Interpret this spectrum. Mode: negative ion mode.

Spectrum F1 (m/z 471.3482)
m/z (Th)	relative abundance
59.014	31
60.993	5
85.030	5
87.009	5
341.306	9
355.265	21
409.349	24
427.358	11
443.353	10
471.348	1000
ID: Composition C30H47O4-; not identified further. Collision energy 27.5.
Peak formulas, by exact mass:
  471.348 = precursor
  409.349 = C29H45O-
  355.265 = C24H35O2-
  341.306 = C21H41O3-
  87.009 = C3H3O3-
  85.030 = C4H5O2-
  60.993 = CHO3-
  59.014 = C2H3O2-

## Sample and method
Organism listed for the study: Ilex latifolia
Instrument: Q Exactive
Project: Reference metabolome of Ilex latifolia, several tissues, redundant spectra removed
